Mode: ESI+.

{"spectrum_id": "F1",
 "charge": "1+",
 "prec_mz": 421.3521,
 "peak_list": {"57.070": [522, "C4H9+"], "71.086": [559, "C5H11+"], "80.948": 136, "85.101": [387, "C6H13+"], "89.060": 999, "90.977": 210, "133.086": 574, "134.090": 69, "158.964": 62, "177.113": 93, "195.123": [90, "C8H19O5+"], "216.923": 65, "226.952": 58, "239.149": [164, "C10H23O6+"]}}
Result: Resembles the [M+H]+ spectrum of Laureth-5 (CCCCCCCCCCCCOCCOCCOCCOCCOCCO, m/z 407.3367); the precursor differs by +CH2. That gives C23H48O6 ([M+H]+). The scaffold is a hypothesis. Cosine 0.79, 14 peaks. Eluted at 6.1 min.

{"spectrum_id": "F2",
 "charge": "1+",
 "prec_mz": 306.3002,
 "peak_list": {"57.070": [999, "C4H9+"], "58.074": 39, "69.070": 30, "71.086": [995, "C5H11+"], "72.089": 57, "83.086": 33, "85.101": [686, "C6H13+"], "86.105": 50, "89.060": 423, "90.977": 262, "99.117": [61, "C7H15+"], "107.070": [649, "C4H11O3+"], "171.138": 64, "289.274": [98, "C17H37O3+ loss of NH3"]}}
Result: Likely formula C17H36O3 ([M+NH4]+, ion C17H40NO3+). Estimated probability 0.97. Eluted at 6.1 min.
Structure candidates for C17H36O3 [M+NH4]+, most likely first: 0.16 2-(2-tridecoxyethoxy)ethanol, CCCCCCCCCCCCCOCCOCCO; 0.84 something else

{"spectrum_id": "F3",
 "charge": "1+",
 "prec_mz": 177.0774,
 "peak_list": {"68.050": [89, "C4H6N+"], "82.053": 167, "94.053": [177, "C5H6N2+•"], "95.060": [233, "C5H7N2+ loss of C3H2N2O"], "108.068": 61, "110.071": [63, "C5H8N3+ loss of C3HNO"], "122.071": [75, "C6H8N3+ loss of C2HNO"], "134.072": [425, "C7H8N3+ loss of HNCO"], "135.079": [999, "C7H9N3+•"], "136.083": 108, "136.087": 197, "137.083": 398, "161.082": 168, "175.098": 79}}
Result: Tentative composition C8H9N4O+. Estimated probability 0.85. Eluted at 7.6 min.

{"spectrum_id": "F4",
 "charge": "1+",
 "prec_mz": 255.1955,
 "peak_list": {"69.070": [268, "C5H9+"], "81.070": [254, "C6H9+"], "83.086": [296, "C6H11+"], "95.086": [593, "C7H11+"], "107.086": [502, "C8H11+"], "109.101": [860, "C8H13+"], "121.101": [551, "C9H13+"], "135.117": [300, "C10H15+"], "167.086": 282, "177.164": [307, "C13H21+ loss of C2H6O3"], "191.180": [686, "C14H23+ loss of CH2O2 + H2O"], "219.174": [383, "C15H23O+ loss of 2 H2O"], "237.185": [999, "C15H25O2+ loss of H2O"], "238.188": 255}}
Result: The ion is C15H27O3+. Estimated probability 1.00. Eluted at 4.6 min.

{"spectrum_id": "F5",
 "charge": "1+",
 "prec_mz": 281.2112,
 "peak_list": {"55.055": [281, "C4H7+"], "57.070": [426, "C4H9+"], "60.045": 300, "67.055": [442, "C5H7+"], "69.070": [724, "C5H9+"], "71.086": [417, "C5H11+"], "83.086": [999, "C6H11+"], "95.086": [407, "C7H11+"], "97.101": [757, "C7H13+"], "123.081": [285, "C8H11O+"], "151.112": [337, "C10H15O+"], "240.269": 427, "263.201": [792, "C17H27O2+ loss of H2O"], "281.211": [849, "C17H29O3+ precursor"]}}
Result: The ion is C17H29O3+. Estimated probability 1.00. Eluted at 4.9 min.

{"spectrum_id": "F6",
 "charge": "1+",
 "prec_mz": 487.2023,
 "peak_list": {"81.070": [105, "C6H9+"], "105.070": [94, "C8H9+"], "107.086": [110, "C8H11+"], "108.044": [224, "C6H6NO+"], "250.103": [534, "C17H13FN+"], "251.106": 94, "291.118": 106, "310.124": 586, "311.127": 156, "352.171": 999, "353.174": 233, "378.150": 320, "379.154": 81, "487.203": [86, "C29H28FN2O4+ precursor"]}}
Result: Likely formula C29H27FN2O4 ([M+H]+, ion C29H28FN2O4+). Estimated probability 0.93. Eluted at 4.5 min.
Structure candidates for C29H27FN2O4 [M+H]+, most likely first: 0.22 CC(C)c1c(C(=O)Nc2ccc(O)cc2)c(-c2ccccc2)c(-c2ccc(F)cc2)n1CCC(=O)O (in silico); 0.78 something else

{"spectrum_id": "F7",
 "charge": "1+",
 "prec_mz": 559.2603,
 "peak_list": {"238.103": [74, "C16H13FN+"], "250.103": [999, "C17H13FN+"], "251.106": 183, "276.118": [331, "C19H15FN+"], "277.122": 66, "292.150": [449, "C20H19FN+"], "293.153": 96, "318.165": [66, "C22H21FN+"], "362.155": 88, "380.165": 171, "422.212": 111, "440.223": 882, "441.226": 289, "466.202": 76}}
Result: Likely formula C33H35FN2O5 ([M+H]+, ion C33H36FN2O5+). Class: Pyrroles. Estimated probability 1.00. Eluted at 4.8 min.

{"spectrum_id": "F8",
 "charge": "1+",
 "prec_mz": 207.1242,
 "peak_list": {"70.065": [334, "C4H8N+"], "73.065": [872, "C4H9O+"], "83.060": [301, "C4H7N2+"], "111.092": [334, "C6H11N2+ loss of C4H4N2O"], "122.071": [376, "C6H8N3+ loss of C4H7NO"], "124.087": [593, "C6H10N3+ loss of C4H5NO"], "137.083": [328, "C6H9N4+ loss of C4H6O"], "138.103": [362, "C7H12N3+ loss of C3H3NO"], "150.103": [435, "C8H12N3+ loss of C2H3NO"], "163.098": [457, "C8H11N4+ loss of C2H4O"], "165.077": [308, "C7H9N4O+ loss of C3H6"], "165.114": [999, "C8H13N4+ loss of C2H2O"], "166.098": [358, "C8H12N3O+ loss of C2H3N"], "166.109": 415}}
Result: Tentative composition C10H15N4O+. Estimated probability 0.88. Eluted at 7.3 min.

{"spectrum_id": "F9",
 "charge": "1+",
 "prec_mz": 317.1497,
 "peak_list": {"93.070": [90, "C7H9+"], "194.118": [100, "C11H16NO2+"], "229.134": [999, "C14H17N2O+ loss of C3H4O3"], "230.137": 95, "255.149": [113, "C16H19N2O+ loss of CH2O3"], "257.128": [427, "C15H17N2O2+ loss of C2H4O2"], "263.164": 114, "271.144": [470, "C16H19N2O2+ loss of CH2O2"], "272.147": 93, "281.175": 111, "289.154": [706, "C16H21N2O3+ loss of CO"], "290.158": 115, "299.139": [378, "C17H19N2O3+ loss of H2O"], "317.150": [214, "C17H21N2O4+ precursor"]}}
Result: Likely formula C17H20N2O4 ([M+H]+, ion C17H21N2O4+). Class: Tetrapyrroles and derivatives. Estimated probability 0.79. Eluted at 3.8 min.
Structure candidates for C17H20N2O4 [M+H]+, most likely first: 0.11 CCC1=C(C)C(=O)NC1=Cc1[nH]c(C=O)c(CCC(=O)O)c1C (in silico); 0.05 CCC1=C(C)C(=Cc2[nH]c(C=O)c(CCC(=O)O)c2C)NC1=O (in silico); 0.84 something else

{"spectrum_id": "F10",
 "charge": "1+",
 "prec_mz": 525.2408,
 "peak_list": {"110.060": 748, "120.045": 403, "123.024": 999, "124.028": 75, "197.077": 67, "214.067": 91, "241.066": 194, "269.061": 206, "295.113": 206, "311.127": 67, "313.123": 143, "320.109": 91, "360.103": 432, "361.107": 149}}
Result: Not annotated. Eluted at 5.2 min.

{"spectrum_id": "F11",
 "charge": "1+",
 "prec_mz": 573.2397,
 "peak_list": {"108.045": [131, "C6H6NO+"], "250.103": [999, "C17H13FN+"], "251.106": 172, "276.118": [105, "C19H15FN+"], "290.134": [504, "C20H17FN+"], "291.137": 123, "292.150": [687, "C20H19FN+"], "293.153": 129, "316.112": 141, "316.150": [142, "C22H19FN+"], "438.208": 332, "439.211": 90, "464.187": 260, "573.241": [142, "C33H34FN2O6+ precursor"]}}
Result: Likely formula C33H33FN2O6 ([M+H]+, ion C33H34FN2O6+). Estimated probability 0.98. Eluted at 4.9 min.

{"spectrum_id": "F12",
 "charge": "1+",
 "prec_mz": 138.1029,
 "peak_list": {"56.050": [557, "C3H6N+ loss of C4H6N2"], "69.045": [134, "C3H5N2+ loss of C4H7N"], "70.029": 77, "81.045": [183, "C4H5N2+ loss of C3H7N"], "95.060": [202, "C5H7N2+ loss of C2H5N"], "96.056": [207, "C4H6N3+ loss of C3H6"], "97.040": 90, "97.076": [343, "C5H9N2+ loss of C2H3N"], "98.071": [920, "C4H8N3+ loss of C3H4"], "99.055": 87, "111.055": 686, "121.076": [111, "C7H9N2+ loss of NH3"], "122.071": [592, "C6H8N3+ loss of CH4"], "138.103": [999, "C7H12N3+ precursor"]}}
Result: The ion is C7H12N3+. Estimated probability 0.96. Eluted at 7.6 min.

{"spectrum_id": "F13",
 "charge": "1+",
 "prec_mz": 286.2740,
 "peak_list": {"57.070": [89, "C4H9+"], "62.060": [999, "C2H8NO+"], "69.070": [85, "C5H9+"], "71.086": [59, "C5H11+"], "81.070": [60, "C6H9+"], "83.086": [45, "C6H11+"], "85.101": [48, "C6H13+"], "95.086": [76, "C7H11+"], "109.101": [107, "C8H13+"], "123.117": [83, "C9H15+"], "135.117": [49, "C10H15+"], "137.133": [45, "C10H17+"], "269.247": [165, "C17H33O2+ loss of NH3"], "286.274": [213, "C17H36NO2+ precursor"]}}
Result: Lipid: NAE 15:0 (C17H35NO2, [M+H]+). The spectrum gives chain length, not branching or attachment site. Eluted at 5.8 min.

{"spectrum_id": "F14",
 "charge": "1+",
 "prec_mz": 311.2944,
 "peak_list": {"69.070": [999, "C5H9+"], "83.086": [501, "C6H11+"], "90.977": 683, "95.086": [559, "C7H11+"], "97.101": [348, "C7H13+"], "107.967": 700, "109.101": [992, "C8H13+"], "111.117": [394, "C8H15+"], "123.042": 479, "151.148": [329, "C11H19+"], "158.964": 295, "175.035": 357, "181.084": 291, "184.889": 564}}
Result: The ion is C20H39O2+. Estimated probability 0.99. Eluted at 6.5 min.

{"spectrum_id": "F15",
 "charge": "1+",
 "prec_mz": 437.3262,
 "peak_list": {"95.086": [873, "C7H11+"], "107.086": [283, "C8H11+"], "113.096": [566, "C7H13O+"], "121.101": [247, "C9H13+"], "175.148": [251, "C13H19+"], "213.164": [612, "C16H21+"], "231.175": [262, "C16H23O+"], "347.272": [329, "C26H35+ loss of H10O5"], "365.284": [966, "C26H37O+ loss of H8O4"], "366.287": 348, "383.294": [999, "C26H39O2+ loss of 3 H2O"], "384.298": 265, "401.305": [801, "C26H41O3+ loss of 2 H2O"], "402.309": 248}}
Result: The ion is C26H45O5+. Estimated probability 1.00. Eluted at 3.9 min.

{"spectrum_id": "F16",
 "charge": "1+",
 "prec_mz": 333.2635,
 "peak_list": {"67.055": [528, "C5H7+"], "69.070": [214, "C5H9+"], "81.070": [999, "C6H9+"], "83.086": [171, "C6H11+"], "95.086": [608, "C7H11+"], "97.065": [227, "C6H9O+"], "109.065": [161, "C7H9O+"], "109.101": [288, "C8H13+"], "121.102": [263, "C9H13+"], "123.117": [444, "C9H15+"], "135.117": [169, "C10H15+"], "261.221": [174, "C18H29O+ loss of H8O4"], "279.232": [747, "C18H31O2+ loss of 3 H2O"], "280.235": 163}}
Result: Level 3: related to FA 18:1;O2, with +H2O (+18.0106 Da). That gives C18H37O5+. Most simply water added: a hydrated form, or a less dehydrated ion of the same compound, position undetermined. The formula is firmer than the structure. Eluted at 3.9 min.

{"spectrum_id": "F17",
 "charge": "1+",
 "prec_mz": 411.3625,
 "peak_list": {"81.070": [319, "C6H9+"], "95.086": [999, "C7H11+"], "109.101": [990, "C8H13+"], "119.086": [336, "C9H11+"], "121.101": [623, "C9H13+"], "133.102": [397, "C10H13+"], "135.117": [466, "C10H15+"], "147.117": [319, "C11H15+"], "149.133": [327, "C11H17+"], "161.133": [344, "C12H17+"], "163.148": [369, "C12H19+"], "175.148": [526, "C13H19+"], "177.164": [341, "C13H21+"], "189.164": [336, "C14H21+"]}}
Result: The ion is C29H47O+. Class: Prenol lipids. Estimated probability 1.00. Eluted at 6.7 min.

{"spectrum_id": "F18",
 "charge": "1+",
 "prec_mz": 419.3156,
 "peak_list": {"57.070": [438, "C4H9+"], "58.074": 28, "69.070": 39, "71.086": [999, "C5H11+"], "72.089": 50, "85.101": [473, "C6H13+"], "86.105": 30, "90.061": 22, "97.065": 26, "149.024": [872, "C8H5O3+"], "150.027": 59, "167.034": 27, "203.035": 22, "378.978": 21}}
Result: Formula only (level 4): C26H42O4, [M+H]+. Eluted at 7.7 min.

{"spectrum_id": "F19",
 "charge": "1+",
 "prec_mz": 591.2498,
 "peak_list": {"91.054": [92, "C7H7+"], "107.049": [65, "C7H7O+"], "109.045": [203, "C7H6F+"], "266.098": 93, "292.077": 225, "294.129": 223, "296.145": 137, "306.129": 79, "308.145": 999, "309.148": 197, "422.139": [71, "C24H21FNO5+"], "436.193": 84, "438.207": 370, "439.211": 127}}
Result: Likely formula C33H35FN2O7 ([M+H]+, ion C33H36FN2O7+). Estimated probability 0.96. Eluted at 4.3 min.

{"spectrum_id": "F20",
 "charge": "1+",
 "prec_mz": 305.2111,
 "peak_list": {"81.070": 25, "90.977": 161, "95.086": 18, "97.065": 24, "99.044": 21, "109.101": 20, "113.060": 23, "121.029": 20, "121.101": 21, "149.096": [999, "C10H13O+"], "150.100": 103, "180.102": 45, "199.170": 24, "287.201": 33}}
Result: Likely formula C19H28O3 ([M+H]+, ion C19H29O3+). Estimated probability 0.95. Eluted at 4.2 min.
Structure candidates for C19H28O3 [M+H]+, most likely first: 0.15 Cc1cc(C)c2c(c1C)OC(C)(CCCC(C)C(=O)O)CC2 (in silico); 0.85 something else

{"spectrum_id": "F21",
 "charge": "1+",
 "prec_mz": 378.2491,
 "peak_list": {"55.055": [81, "C4H7+"], "59.050": [999, "C3H7O+"], "81.070": [68, "C6H9+"], "83.049": [90, "C5H7O+"], "83.086": [60, "C6H11+"], "93.070": [67, "C7H9+"], "95.086": [66, "C7H11+"], "97.065": [65, "C6H9O+"], "99.044": [68, "C5H7O2+"], "101.060": [77, "C5H9O2+"], "107.086": [78, "C8H11+"], "109.101": [81, "C8H13+"], "125.096": [118, "C8H13O+"], "281.076": 122}}
Result: Likely formula C18H32O7 ([M+NH4]+, ion C18H36NO7+). Estimated probability 0.96. Eluted at 3.5 min.

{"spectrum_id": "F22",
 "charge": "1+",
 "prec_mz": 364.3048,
 "peak_list": {"57.070": [898, "C4H9+"], "59.050": [167, "C3H7O+"], "71.086": [999, "C5H11+"], "85.101": [382, "C6H13+"], "87.044": [519, "C4H7O2+"], "89.060": 595, "103.039": [786, "C4H7O3+"], "103.075": [185, "C5H11O2+"], "107.070": [189, "C4H11O3+"], "119.071": [456, "C5H11O3+"], "147.065": [271, "C6H11O4+"], "149.024": 296, "165.076": [277, "C6H13O5+"], "322.244": 197}}
Result: Likely formula C19H38O5 ([M+NH4]+, ion C19H42NO5+). Estimated probability 0.95. Eluted at 6.1 min.
Structure candidates for C19H38O5 [M+NH4]+, most likely first: 0.36 2-[2-(2-tridecoxyethoxy)ethoxy]acetic acid, CCCCCCCCCCCCCOCCOCCOCC(=O)O; 0.64 something else

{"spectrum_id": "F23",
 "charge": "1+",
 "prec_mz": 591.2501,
 "peak_list": {"79.054": [626, "C6H7+"], "122.060": [529, "C7H8NO+"], "225.071": 325, "251.123": 299, "278.134": [685, "C19H17FN+"], "280.150": [409, "C19H19FN+"], "292.149": [339, "C20H19FN+"], "294.129": 513, "296.145": 845, "306.129": 999, "308.145": 695, "438.207": 476, "464.188": 275, "573.240": [308, "C33H34FN2O6+ loss of H2O"]}}
Result: Likely formula C33H35FN2O7 ([M+H]+, ion C33H36FN2O7+). Estimated probability 0.96. Eluted at 3.9 min.

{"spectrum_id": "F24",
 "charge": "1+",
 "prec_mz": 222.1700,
 "peak_list": {"87.044": [999, "C4H7O2+"], "97.101": [60, "C7H13+"], "107.086": [123, "C8H11+"], "113.964": 170, "125.096": [237, "C8H13O+ loss of C2H11NO3"], "134.097": [458, "C9H12N+ loss of CH12O4"], "141.959": 214, "143.107": [401, "C8H15O2+ loss of C2H9NO2"], "155.975": 98, "159.969": 126, "177.957": 60, "188.144": 75, "200.973": 109, "206.154": 140}}
Result: The ion is C10H24NO4+. Estimated probability 0.92. Eluted at 3.8 min.

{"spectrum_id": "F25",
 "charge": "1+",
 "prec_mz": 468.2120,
 "peak_list": {"69.070": [121, "C5H9+"], "81.070": [201, "C6H9+"], "95.086": [125, "C7H11+"], "109.101": [109, "C8H13+"], "140.068": 246, "145.101": [103, "C11H13+"], "227.118": [132, "C14H15N2O+"], "271.108": [173, "C15H15N2O3+"], "287.139": [214, "C16H19N2O3+"], "299.139": [309, "C17H19N2O3+"], "343.129": [187, "C18H19N2O5+"], "408.192": [439, "C23H26N3O4+ loss of C2H4O2"], "409.195": 154, "468.213": [999, "C25H30N3O6+ precursor"]}}
Result: Likely formula C25H29N3O6 ([M+H]+, ion C25H30N3O6+). Class: Tetrapyrroles and derivatives. Estimated probability 0.93. Eluted at 3.9 min.

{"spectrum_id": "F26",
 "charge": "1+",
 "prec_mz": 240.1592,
 "peak_list": {"93.070": 31, "107.049": [51, "C7H7O+"], "123.081": 40, "135.081": 31, "159.117": [325, "C12H15+ loss of CH7NO3"], "163.075": [480, "C10H11O2+ loss of C3H11NO"], "163.112": 34, "164.079": 57, "177.091": [62, "C11H13O2+ loss of C2H9NO"], "205.123": [999, "C13H17O2+ loss of H2O + NH3"], "206.126": 125, "222.149": [97, "C13H20NO2+ loss of H2O"], "223.133": [52, "C13H19O3+ loss of NH3"], "240.159": [121, "C13H22NO3+ precursor"]}}
Result: The ion is C13H22NO3+. Class: Phenylpropanoic acids. Estimated probability 1.00. Eluted at 3.4 min.

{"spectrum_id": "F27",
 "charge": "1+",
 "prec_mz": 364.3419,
 "peak_list": {"57.070": [736, "C4H9+"], "71.086": [992, "C5H11+"], "85.101": [605, "C6H13+"], "87.044": [103, "C4H7O2+"], "89.060": 929, "90.977": 228, "99.117": [73, "C7H15+"], "103.039": [147, "C4H7O3+"], "107.070": [113, "C4H11O3+"], "119.070": [84, "C5H11O3+"], "133.086": 246, "151.097": [999, "C6H15O4+"], "158.965": 68, "347.315": [282, "C20H43O4+ loss of NH3"]}}
Result: Likely formula C20H42O4 ([M+NH4]+, ion C20H46NO4+). Class: Organooxygen compounds. Estimated probability 0.98. Eluted at 6.3 min.
Structure candidates for C20H42O4 [M+NH4]+, most likely first: 0.44 2-[2-(2-tetradecoxyethoxy)ethoxy]ethanol, CCCCCCCCCCCCCCOCCOCCOCCO; 0.56 something else

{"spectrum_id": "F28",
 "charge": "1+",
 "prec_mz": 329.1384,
 "peak_list": {"81.070": [52, "C6H9+"], "90.977": 84, "95.085": [72, "C7H11+"], "105.033": [55, "C7H5O+"], "109.101": [54, "C8H13+"], "119.049": [344, "C8H7O+"], "125.096": [89, "C8H13O+"], "149.060": [728, "C9H9O2+"], "163.075": [999, "C10H11O2+"], "164.079": 105, "277.216": 50, "289.154": 136, "293.211": 61, "295.227": 103}}
Result: Likely formula C19H20O5 ([M+H]+, ion C19H21O5+). Estimated probability 0.96. Eluted at 5.3 min.

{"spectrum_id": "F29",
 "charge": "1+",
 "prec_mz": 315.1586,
 "peak_list": {"71.049": 56, "99.044": 181, "107.049": [999, "C7H7O+"], "108.052": 73, "133.065": [702, "C9H9O+"], "134.069": 58, "149.060": 90, "155.107": 35, "177.091": 40, "191.107": 35, "195.102": 45, "245.154": 42, "281.175": 89, "299.149": 36}}
Result: Formula C19H22O4, ion [M+H]+. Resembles Platyphyllonol (O=C(CCc1ccc(O)cc1)CC(O)CCc1ccc(O)cc1) but not peak for peak; possibly an isomer. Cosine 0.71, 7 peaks. Eluted at 3.6 min.

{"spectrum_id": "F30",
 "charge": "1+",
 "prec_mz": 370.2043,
 "peak_list": {"69.070": [178, "C5H9+"], "81.070": [148, "C6H9+"], "86.006": [139, "C3H4NS+"], "95.086": [217, "C7H11+"], "109.101": [167, "C8H13+"], "116.071": [375, "C5H10NO2+"], "119.086": [180, "C9H11+"], "132.012": [889, "C4H6NO2S+"], "189.164": [146, "C14H21+"], "264.178": [155, "C16H26NS+"], "310.184": [782, "C17H28NO2S+ loss of C2H4O2"], "324.199": [610, "C18H30NO2S+ loss of CH2O2"], "325.202": 170, "370.205": [999, "C19H32NO4S+ precursor"]}}
Result: Likely formula C19H31NO4S ([M+H]+, ion C19H32NO4S+). Estimated probability 0.86. Eluted at 4.2 min.
